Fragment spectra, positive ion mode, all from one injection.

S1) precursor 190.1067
121.9677 18
143.9950 16
144.1006 100 C7H14NO2+ (loss of CH2O2)
144.9761 17
147.1287 4
165.0346 11
166.9700 11
167.9685 13
190.1097 38
Ion formula C8H16NO4+; adduct and structure open. (p = 0.91). Retention 113 s.

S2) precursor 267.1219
159.0813 9 C11H11O+
160.0839 3
161.0555 4
161.0921 3
170.0653 3
187.0764 9 C12H11O2+ (loss of C2H8O3)
188.0792 3
189.0892 5 C12H13O2+ (loss of C2H6O3)
204.0761 3
205.0823 2
237.1163 3
249.1106 100 C14H17O4+ (loss of H2O)
250.1183 14
251.1221 2
Ion formula C14H19O5+; adduct and structure open. (p = 1.00). Retention 173 s.

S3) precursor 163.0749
105.0329 27 C7H5O+ (loss of C3H6O)
130.0415 13
146.0087 16
163.0746 100 C10H11O2+ precursor
Ion C10H11O2+, likely [M+H]+ of C10H10O2; structure open. (p = 0.91). Retention 247 s.
Candidates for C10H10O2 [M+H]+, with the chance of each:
  [6-(2-methoxyethenyl)cyclohexa-2,4-dien-1-ylidene]methanone, COC=CC1C=CC=CC1=C=O (0.28)
  4-methoxy-2-prop-2-enylcyclohex-2-en-5-yn-1-one, C=CCC1=CC(OC)C#CC1=O (0.17)
  Benzoylacetone, CC(=O)CC(=O)c1ccccc1 (0.13)
  Allyl benzoate, C=CCOC(=O)c1ccccc1 (0.10)
  other (0.32)

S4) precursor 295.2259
95.0863 10 C7H11+
107.0850 10 C8H11+
121.1035 9
125.0978 9
135.1158 9 C10H15+
151.1094 16
163.1136 14
179.1426 11 C12H19O+
189.1112 15
259.2010 13
277.2153 98 C18H29O2+ (loss of H2O)
278.2199 37
293.2102 12
295.2256 100 C18H31O3+ precursor
Ion formula C18H31O3+; adduct and structure open. (p = 1.00). Retention 249 s.

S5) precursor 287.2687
105.1026 2
161.1311 2
205.1570 3
226.2149 100 C14H28NO+ (loss of C2H7NO)
227.2202 28
251.1457 3
270.2422 14 C16H32NO2+ (loss of NH3)
271.1764 2
271.2479 6
287.2694 72 C16H35N2O2+ precursor
Ion C16H35N2O2+, likely [M+H]+ of C16H34N2O2; structure open. (p = 0.99). Retention 272 s.
Candidates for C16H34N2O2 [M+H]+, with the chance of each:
  N-[2-(2-hydroxyethylamino)ethyl]dodecanamide, CCCCCCCCCCCC(=O)NCCNCCO (0.47)
  N-(2-aminoethyl)-N-(2-hydroxyethyl)dodecanamide, CCCCCCCCCCCC(=O)N(CCN)CCO (0.05)
  other (0.48)

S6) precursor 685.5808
240.2315 100 C15H30NO+
241.2335 13
343.2933 63 C19H39N2O3+
344.2985 16
366.2780 2
685.5834 33 C38H77N4O6+ precursor
Ion formula C38H77N4O6+; adduct and structure open. (p = 0.97). Retention 278 s.

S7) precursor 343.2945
240.2307 100 C15H30NO+
241.2338 19
343.2927 21 C19H39N2O3+ precursor
Ion formula C19H39N2O3+; adduct and structure open. (p = 1.00). Retention 280 s.

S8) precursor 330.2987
211.2048 10 C14H27O+
228.2309 3
264.2696 16 C18H34N+ (loss of CH6O3)
265.2733 3
276.2656 3
277.2500 4 C19H33O+ (loss of 2 H2O + NH3)
292.2628 3
293.2144 4
293.2658 3
294.2780 100 C19H36NO+ (loss of 2 H2O)
295.2783 21
312.2902 22 C19H38NO2+ (loss of H2O)
313.2933 6
330.2985 37 C19H40NO3+ precursor
Ion C19H40NO3+, likely [M+H]+ of C19H39NO3; structure open. (p = 0.95). Retention 311 s.

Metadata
Sample origin: Homo sapiens
Mass spectrometer: maXis
Study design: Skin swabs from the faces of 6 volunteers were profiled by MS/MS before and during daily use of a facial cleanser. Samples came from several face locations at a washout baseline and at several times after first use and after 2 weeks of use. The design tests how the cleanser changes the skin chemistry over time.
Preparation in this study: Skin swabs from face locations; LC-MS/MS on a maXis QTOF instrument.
Material: facial skin swab
Time: day 14, 84 hours after use
Treatment: Colgate facial cleanser
Dataset: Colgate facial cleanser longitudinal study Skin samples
